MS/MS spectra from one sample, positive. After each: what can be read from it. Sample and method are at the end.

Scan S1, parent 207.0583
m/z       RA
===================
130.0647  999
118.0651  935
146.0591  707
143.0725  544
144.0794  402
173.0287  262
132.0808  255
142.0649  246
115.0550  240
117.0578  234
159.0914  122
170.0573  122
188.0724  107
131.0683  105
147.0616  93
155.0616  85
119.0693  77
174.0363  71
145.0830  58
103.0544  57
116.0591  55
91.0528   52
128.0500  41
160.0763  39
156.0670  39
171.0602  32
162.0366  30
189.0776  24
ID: C10H11N2OS+; most likely C10H10N2OS as [M+H]+. No structure assigned. Retention 63 s.
Peak assignments: m/z 103.0544 C8H7+; m/z 115.0550 C9H7+; m/z 117.0578 C8H7N+•; m/z 118.0651 C8H8N+; m/z 128.0500 C9H6N+; m/z 130.0647 C9H8N+; m/z 132.0808 C9H10N+; m/z 142.0649 C10H8N+; m/z 143.0725 C10H9N+•; m/z 146.0591 C9H8NO+; m/z 159.0914 C10H11N2+; m/z 173.0287 C10H7NS+•

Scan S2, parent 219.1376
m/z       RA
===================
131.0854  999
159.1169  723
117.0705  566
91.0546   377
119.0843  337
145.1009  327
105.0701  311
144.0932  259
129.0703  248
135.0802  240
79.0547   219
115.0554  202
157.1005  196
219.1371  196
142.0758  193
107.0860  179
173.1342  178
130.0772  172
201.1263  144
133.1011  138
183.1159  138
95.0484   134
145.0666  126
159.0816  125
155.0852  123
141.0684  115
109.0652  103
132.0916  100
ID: Ion formula C14H19O2+; adduct and structure open. Retention 230 s.
Peak assignments: m/z 79.0547 C6H7+; m/z 91.0546 C7H7+; m/z 95.0484 C6H7O+; m/z 105.0701 C8H9+; m/z 107.0860 C8H11+; m/z 109.0652 C7H9O+; m/z 117.0705 C9H9+; m/z 129.0703 C10H9+; m/z 130.0772 C10H10+•; m/z 131.0854 C10H11+; m/z 133.1011 C10H13+; m/z 135.0802 C9H11O+; m/z 144.0932 C11H12+•; m/z 145.1009 C11H13+; m/z 155.0852 C12H11+; m/z 157.1005 C12H13+; m/z 159.1169 C12H15+; m/z 183.1159 C14H15+; m/z 201.1263 C14H17O+; m/z 219.1371 C14H19O2+ precursor

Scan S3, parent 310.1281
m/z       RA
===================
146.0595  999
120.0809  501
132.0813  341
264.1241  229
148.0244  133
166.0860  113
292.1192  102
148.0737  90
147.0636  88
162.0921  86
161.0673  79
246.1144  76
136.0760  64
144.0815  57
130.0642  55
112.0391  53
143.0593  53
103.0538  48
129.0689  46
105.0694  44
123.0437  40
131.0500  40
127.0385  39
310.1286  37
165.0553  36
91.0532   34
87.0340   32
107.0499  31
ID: Ion formula C15H20NO6+; adduct and structure open. Retention 30 s.
Peak assignments: m/z 103.0538 C8H7+; m/z 105.0694 C8H9+; m/z 112.0391 C5H6NO2+; m/z 120.0809 C8H10N+; m/z 123.0437 C7H7O2+; m/z 129.0689 C10H9+; m/z 130.0642 C9H8N+; m/z 132.0813 C9H10N+; m/z 136.0760 C8H10NO+; m/z 144.0815 C10H10N+; m/z 146.0595 C9H8NO+; m/z 148.0244 C4H6NO5+; m/z 162.0921 C10H12NO+; m/z 166.0860 C9H12NO2+; m/z 310.1286 C15H20NO6+ precursor

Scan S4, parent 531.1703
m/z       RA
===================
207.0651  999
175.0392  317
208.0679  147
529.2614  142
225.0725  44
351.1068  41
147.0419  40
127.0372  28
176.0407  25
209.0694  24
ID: Ion formula C23H31O14+; adduct and structure open. Class: Cinnamic acids and derivatives. Retention 251 s.
Peak assignments: m/z 175.0392 C10H7O3+; m/z 207.0651 C11H11O4+; m/z 351.1068 C17H19O8+

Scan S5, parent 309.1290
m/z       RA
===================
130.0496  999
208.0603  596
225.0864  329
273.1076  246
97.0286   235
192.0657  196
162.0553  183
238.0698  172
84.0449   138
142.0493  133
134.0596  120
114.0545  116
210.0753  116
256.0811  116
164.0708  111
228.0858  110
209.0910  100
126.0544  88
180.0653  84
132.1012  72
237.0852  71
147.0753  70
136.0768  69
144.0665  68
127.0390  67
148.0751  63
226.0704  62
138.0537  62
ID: C11H21N2O8+; most likely C11H20N2O8 as [M+H]+. No structure assigned. Class: Carboxylic acids and derivatives. Retention 18 s.
Peak assignments: m/z 84.0449 C4H6NO+; m/z 97.0286 C5H5O2+; m/z 114.0545 C5H8NO2+; m/z 126.0544 C6H8NO2+; m/z 127.0390 C6H7O3+; m/z 130.0496 C5H8NO3+; m/z 132.1012 C6H14NO2+; m/z 134.0596 C8H8NO+; m/z 142.0493 C6H8NO3+; m/z 147.0753 C5H11N2O3+; m/z 148.0751 C9H10NO+; m/z 162.0553 C9H8NO2+; m/z 164.0708 C9H10NO2+; m/z 180.0653 C9H10NO3+; m/z 192.0657 C10H10NO3+; m/z 208.0603 C10H10NO4+; m/z 209.0910 C10H13N2O3+; m/z 210.0753 C10H12NO4+; m/z 225.0864 C10H13N2O4+; m/z 226.0704 C10H12NO5+; m/z 228.0858 C10H14NO5+; m/z 238.0698 C11H12NO5+; m/z 256.0811 C11H14NO6+; m/z 273.1076 C11H17N2O6+
Ranked candidates for C11H20N2O8 [M+H]+: NC(=O)CCC(NCC(=O)C(O)C(O)C(O)CO)C(=O)O (0.45); NC(=O)CCC(NC(C=O)C(O)C(O)C(O)CO)C(=O)O (in silico) (0.03); something else (0.52)

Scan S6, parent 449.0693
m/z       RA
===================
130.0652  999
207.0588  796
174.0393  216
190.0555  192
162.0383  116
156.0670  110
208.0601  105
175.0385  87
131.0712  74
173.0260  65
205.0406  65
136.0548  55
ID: Putatively Indolylmethyl glucosinolate (C16H20N2O9S2, [M+H]+): O=S(=O)(O)ON=C(Cc1c[nH]c2ccccc12)SC1OC(CO)C(O)C(O)C1O. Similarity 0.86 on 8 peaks. Retention 62 s.
Peak assignments: m/z 130.0652 C9H8N+ indolylmethyl (quinolinium); m/z 156.0670 C10H8N2+•; m/z 173.0260 C7H9O3S+; m/z 174.0393 C6H8NO5+; m/z 190.0555 C10H10N2S+•; m/z 207.0588 C10H11N2OS+

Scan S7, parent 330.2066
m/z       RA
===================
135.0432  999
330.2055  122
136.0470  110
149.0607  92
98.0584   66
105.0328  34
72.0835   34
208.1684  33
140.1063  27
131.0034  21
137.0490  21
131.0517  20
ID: Ion formula C20H28NO3+; adduct and structure open. Class: Benzodioxoles. Retention 416 s.
Peak assignments: m/z 135.0432 C8H7O2+; m/z 330.2055 C20H28NO3+ precursor

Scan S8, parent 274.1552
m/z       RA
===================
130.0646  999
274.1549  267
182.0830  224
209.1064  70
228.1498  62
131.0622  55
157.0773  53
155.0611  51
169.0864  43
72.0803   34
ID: Ion formula probably C15H20N3O2+. Another ion of the same compound would help confirm this. Retention 222 s.
Peak assignments: m/z 130.0646 C9H8N+; m/z 155.0611 C10H7N2+; m/z 182.0830 C12H10N2+•; m/z 209.1064 C14H13N2+; m/z 228.1498 C14H18N3+; m/z 274.1549 C15H20N3O2+ precursor

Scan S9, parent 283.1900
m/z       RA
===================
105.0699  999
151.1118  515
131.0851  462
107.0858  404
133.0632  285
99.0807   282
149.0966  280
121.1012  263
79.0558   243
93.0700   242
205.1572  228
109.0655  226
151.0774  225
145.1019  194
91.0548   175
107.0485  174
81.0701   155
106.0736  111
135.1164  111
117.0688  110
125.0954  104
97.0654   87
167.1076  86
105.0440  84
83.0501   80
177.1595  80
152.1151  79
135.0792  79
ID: Ion formula C16H27O4+; adduct and structure open. Retention 243 s.
Peak assignments: m/z 81.0701 C6H9+; m/z 91.0548 C7H7+; m/z 93.0700 C7H9+; m/z 97.0654 C6H9O+; m/z 99.0807 C6H11O+; m/z 105.0699 C8H9+; m/z 107.0485 C7H7O+; m/z 107.0858 C8H11+; m/z 109.0655 C7H9O+; m/z 117.0688 C9H9+; m/z 121.1012 C9H13+; m/z 125.0954 C8H13O+; m/z 131.0851 C10H11+; m/z 135.1164 C10H15+; m/z 145.1019 C11H13+; m/z 149.0966 C10H13O+; m/z 151.1118 C10H15O+

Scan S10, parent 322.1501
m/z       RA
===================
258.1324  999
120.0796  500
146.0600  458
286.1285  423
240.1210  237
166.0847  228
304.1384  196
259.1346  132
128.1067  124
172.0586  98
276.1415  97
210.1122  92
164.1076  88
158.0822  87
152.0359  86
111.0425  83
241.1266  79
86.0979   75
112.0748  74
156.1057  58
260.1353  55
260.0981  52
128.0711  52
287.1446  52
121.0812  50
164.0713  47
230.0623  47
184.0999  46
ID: C13H24NO8+; most likely C13H23NO8 as [M+H]+. No structure assigned. Retention 35 s.
Peak assignments: m/z 112.0748 C6H10NO+; m/z 128.0711 C6H10NO2+; m/z 128.1067 C7H14NO+; m/z 146.0600 C9H8NO+; m/z 164.0713 C9H10NO2+; m/z 164.1076 C10H14NO+; m/z 210.1122 C11H16NO3+; m/z 258.1324 C12H20NO5+; m/z 286.1285 C13H20NO6+; m/z 304.1384 C13H22NO7+

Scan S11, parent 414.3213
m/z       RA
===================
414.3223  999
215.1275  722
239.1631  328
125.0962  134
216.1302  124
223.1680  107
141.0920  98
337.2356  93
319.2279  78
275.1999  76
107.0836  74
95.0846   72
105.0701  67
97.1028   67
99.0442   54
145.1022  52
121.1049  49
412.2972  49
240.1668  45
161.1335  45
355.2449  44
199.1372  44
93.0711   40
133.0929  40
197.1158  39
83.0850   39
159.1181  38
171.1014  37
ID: Ion formula C23H44NO5+; adduct and structure open. Retention 267 s.
Peak assignments: m/z 83.0850 C6H11+; m/z 95.0846 C7H11+; m/z 99.0442 C5H7O2+; m/z 105.0701 C8H9+; m/z 125.0962 C8H13O+; m/z 171.1014 C9H15O3+; m/z 215.1275 C11H19O4+; m/z 239.1631 C14H23O3+; m/z 337.2356 C20H33O4+; m/z 414.3223 C23H44NO5+ precursor

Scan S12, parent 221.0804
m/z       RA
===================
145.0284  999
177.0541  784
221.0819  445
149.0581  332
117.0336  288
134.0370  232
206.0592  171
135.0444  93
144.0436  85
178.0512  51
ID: Ion formula C12H13O4+; adduct and structure open. Class: Cinnamic acids and derivatives. Retention 173 s.
Peak assignments: m/z 117.0336 C8H5O+; m/z 134.0370 C8H6O2+•; m/z 135.0444 C8H7O2+; m/z 145.0284 C9H5O2+; m/z 177.0541 C10H9O3+; m/z 221.0819 C12H13O4+ precursor

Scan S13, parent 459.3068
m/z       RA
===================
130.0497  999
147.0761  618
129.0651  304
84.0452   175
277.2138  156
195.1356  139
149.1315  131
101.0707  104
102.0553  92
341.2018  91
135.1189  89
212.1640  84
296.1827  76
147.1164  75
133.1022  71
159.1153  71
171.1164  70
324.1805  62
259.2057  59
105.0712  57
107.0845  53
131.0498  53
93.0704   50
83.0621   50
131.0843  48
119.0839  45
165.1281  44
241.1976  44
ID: C23H43N2O7+; most likely C23H42N2O7 as [M+H]+. No structure assigned. Class: Carboxylic acids and derivatives. Retention 274 s.
Peak assignments: m/z 84.0452 C4H6NO+; m/z 93.0704 C7H9+; m/z 101.0707 C4H9N2O+; m/z 102.0553 C4H8NO2+; m/z 107.0845 C8H11+; m/z 129.0651 C5H9N2O2+; m/z 130.0497 C5H8NO3+; m/z 131.0498 C9H7O+; m/z 147.0761 C5H11N2O3+; m/z 147.1164 C11H15+; m/z 149.1315 C11H17+; m/z 165.1281 C11H17O+; m/z 171.1164 C13H15+; m/z 212.1640 C12H22NO2+

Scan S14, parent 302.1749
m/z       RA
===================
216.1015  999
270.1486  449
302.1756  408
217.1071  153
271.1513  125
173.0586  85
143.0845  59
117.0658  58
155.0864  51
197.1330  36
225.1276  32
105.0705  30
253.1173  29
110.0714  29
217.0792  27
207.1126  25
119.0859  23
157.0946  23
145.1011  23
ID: Spirotetramat BYI08330-enol, C18H23NO3, [M+H]+, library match (level 2). SMILES COC1CCC2(CC1)NC(=O)C(c1cc(C)ccc1C)=C2O. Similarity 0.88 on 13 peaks. Retention 289 s.
Peak assignments: m/z 119.0859 C9H11+; m/z 143.0845 C11H11+; m/z 173.0586 C11H9O2+; m/z 197.1330 C15H17+; m/z 216.1015 C13H14NO2+; m/z 225.1276 C16H17O+; m/z 270.1486 C17H20NO2+; m/z 302.1756 C18H24NO3+ precursor

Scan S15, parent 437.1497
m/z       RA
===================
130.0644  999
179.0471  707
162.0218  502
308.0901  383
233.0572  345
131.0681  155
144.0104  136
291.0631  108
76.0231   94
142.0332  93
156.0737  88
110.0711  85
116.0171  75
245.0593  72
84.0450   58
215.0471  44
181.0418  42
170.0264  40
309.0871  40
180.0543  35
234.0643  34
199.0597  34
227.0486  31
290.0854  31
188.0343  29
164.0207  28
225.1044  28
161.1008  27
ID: C19H24N4O6S, [M+H]+: O=C(O)CNC(=O)C(CS)NC(=O)CCC(NCc1c[nH]c2ccccc12)C(=O)O or an isomer (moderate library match). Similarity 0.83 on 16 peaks. Retention 215 s.
Peak assignments: m/z 84.0450 C4H6NO+; m/z 116.0171 C4H6NOS+; m/z 130.0644 C9H8N+; m/z 144.0104 C5H6NO2S+; m/z 162.0218 C5H8NO3S+; m/z 170.0264 C7H8NO2S+

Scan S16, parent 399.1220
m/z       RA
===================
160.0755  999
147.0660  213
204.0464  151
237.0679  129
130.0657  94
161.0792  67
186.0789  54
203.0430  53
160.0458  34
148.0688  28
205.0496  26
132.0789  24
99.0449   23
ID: C17H23N2O7S+; most likely C17H22N2O7S as [M+H]+. No structure assigned. Retention 153 s.
Peak assignments: m/z 130.0657 C9H8N+; m/z 147.0660 C6H11O4+; m/z 160.0755 C10H10NO+; m/z 237.0679 C11H13N2O2S+
Ranked candidates for C17H22N2O7S [M+H]+: COc1cccc2[nH]cc(CC(=NO)SC3OC(CO)C(O)C(O)C3O)c12 (0.49); something else (0.51)

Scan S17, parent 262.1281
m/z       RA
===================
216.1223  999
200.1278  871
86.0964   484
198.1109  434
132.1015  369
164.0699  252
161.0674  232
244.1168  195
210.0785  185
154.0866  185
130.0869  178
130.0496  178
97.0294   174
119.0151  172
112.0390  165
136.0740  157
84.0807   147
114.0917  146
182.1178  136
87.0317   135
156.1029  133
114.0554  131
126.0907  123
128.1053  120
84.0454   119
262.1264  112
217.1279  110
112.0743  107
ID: Ion formula C11H20NO6+; adduct and structure open. Retention 20 s.
Peak assignments: m/z 84.0807 C5H10N+; m/z 86.0964 C5H12N+; m/z 112.0390 C5H6NO2+; m/z 114.0554 C5H8NO2+; m/z 114.0917 C6H12NO+; m/z 126.0907 C7H12NO+; m/z 130.0496 C5H8NO3+; m/z 130.0869 C6H12NO2+; m/z 132.1015 C6H14NO2+; m/z 154.0866 C8H12NO2+; m/z 164.0699 C9H10NO2+; m/z 182.1178 C10H16NO2+; m/z 200.1278 C10H18NO3+; m/z 216.1223 C10H18NO4+; m/z 244.1168 C11H18NO5+; m/z 262.1264 C11H20NO6+ precursor

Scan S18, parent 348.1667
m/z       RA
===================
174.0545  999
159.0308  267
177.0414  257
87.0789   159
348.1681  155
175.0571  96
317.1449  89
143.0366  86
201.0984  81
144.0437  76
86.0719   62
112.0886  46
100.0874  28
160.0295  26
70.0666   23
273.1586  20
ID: C16H22N5O4+; most likely C16H21N5O4 as [M+H]+. No structure assigned. Retention 221 s.
Peak assignments: m/z 86.0719 C3H8N3+; m/z 144.0437 C9H6NO+; m/z 174.0545 C10H8NO2+; m/z 177.0414 C7H5N4O2+; m/z 201.0984 C7H13N4O3+; m/z 348.1681 C16H22N5O4+ precursor

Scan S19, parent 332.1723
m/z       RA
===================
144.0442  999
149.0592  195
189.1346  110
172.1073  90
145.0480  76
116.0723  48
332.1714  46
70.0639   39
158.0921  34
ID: C16H22N5O3+; most likely C16H21N5O3 as [M+H]+. No structure assigned. Retention 180 s.
Peak assignments: m/z 144.0442 C9H6NO+; m/z 149.0592 C9H9O2+; m/z 172.1073 C7H14N3O2+; m/z 189.1346 C7H17N4O2+; m/z 332.1714 C16H22N5O3+ precursor
Ranked candidates for C16H21N5O3 [M+H]+: CN(CCCC(NC(=O)c1c[nH]c2ccccc12)C(=O)O)C(=N)N (in silico) (0.07); CN=C(N)NCCCC(NC(=O)c1c[nH]c2ccccc12)C(=O)O (in silico) (0.03); something else (0.90)

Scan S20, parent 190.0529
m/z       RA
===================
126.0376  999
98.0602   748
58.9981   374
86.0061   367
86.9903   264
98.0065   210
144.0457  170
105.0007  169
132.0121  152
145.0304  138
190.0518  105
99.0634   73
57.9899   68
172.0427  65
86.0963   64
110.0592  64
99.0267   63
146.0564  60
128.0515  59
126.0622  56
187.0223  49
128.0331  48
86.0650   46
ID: Ion formula C7H12NO3S+; adduct and structure open. Class: Carboxylic acids and derivatives. Retention 37 s.
Peak assignments: m/z 86.0061 C3H4NS+; m/z 86.0963 C5H12N+; m/z 86.9903 C3H3OS+; m/z 98.0065 C4H4NS+; m/z 98.0602 C5H8NO+; m/z 99.0267 C5H7S+; m/z 105.0007 C3H5O2S+; m/z 110.0592 C6H8NO+; m/z 126.0376 C6H8NS+; m/z 128.0331 C5H6NO3+; m/z 132.0121 C4H6NO2S+; m/z 172.0427 C7H10NO2S+; m/z 190.0518 C7H12NO3S+ precursor
Ranked candidates for C7H11NO3S [M+H]+: 2-(2-oxopropyl)-1,3-thiazolidine-4-carboxylic acid, CC(=O)CC1NC(C(=O)O)CS1 (0.15); 2-propanoyl-1,3-thiazolidine-4-carboxylic acid, CCC(=O)C1NC(C(=O)O)CS1 (0.06); something else (0.79)

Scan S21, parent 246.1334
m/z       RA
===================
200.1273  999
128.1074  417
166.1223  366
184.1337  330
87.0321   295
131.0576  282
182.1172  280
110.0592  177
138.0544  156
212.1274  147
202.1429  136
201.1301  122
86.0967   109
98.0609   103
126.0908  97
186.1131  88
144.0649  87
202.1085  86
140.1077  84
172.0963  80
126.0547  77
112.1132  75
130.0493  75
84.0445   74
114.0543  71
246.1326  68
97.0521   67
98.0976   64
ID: C11H20NO5+; most likely C11H19NO5 as [M+H]+. No structure assigned. Retention 24 s.
Peak assignments: m/z 84.0445 C4H6NO+; m/z 86.0967 C5H12N+; m/z 98.0609 C5H8NO+; m/z 110.0592 C6H8NO+; m/z 114.0543 C5H8NO2+; m/z 126.0547 C6H8NO2+; m/z 126.0908 C7H12NO+; m/z 128.1074 C7H14NO+; m/z 130.0493 C5H8NO3+; m/z 140.1077 C8H14NO+; m/z 144.0649 C6H10NO3+; m/z 166.1223 C10H16NO+; m/z 172.0963 C8H14NO3+; m/z 182.1172 C10H16NO2+; m/z 184.1337 C10H18NO2+; m/z 186.1131 C9H16NO3+; m/z 200.1273 C10H18NO3+; m/z 202.1429 C10H20NO3+; m/z 246.1326 C11H20NO5+ precursor

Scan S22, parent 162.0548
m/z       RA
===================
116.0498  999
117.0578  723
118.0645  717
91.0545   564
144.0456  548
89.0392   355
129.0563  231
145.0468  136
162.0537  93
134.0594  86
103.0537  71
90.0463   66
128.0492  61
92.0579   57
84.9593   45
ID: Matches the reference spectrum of Indole-3-carboxylic acid. Formula C9H7NO2, ion [M+H]+, structure c1ccc2[nH]cc(C(=O)O)c2c1. A positional isomer or stereoisomer could give the same spectrum. Class: Organoheterocyclic compounds > Indoles and derivatives. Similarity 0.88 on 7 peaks. Retention 176 s.
Peak assignments: m/z 89.0392 C7H5+; m/z 91.0545 C7H7+; m/z 116.0498 C8H6N+; m/z 117.0578 C8H7N+•; m/z 118.0645 C8H8N+; m/z 162.0537 C9H8NO2+ precursor

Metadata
Source given for the study: food metagenome
MS platform: maXis
This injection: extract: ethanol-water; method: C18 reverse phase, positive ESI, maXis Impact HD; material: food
Project: GFOP - Food - Plate1-26;28
Repository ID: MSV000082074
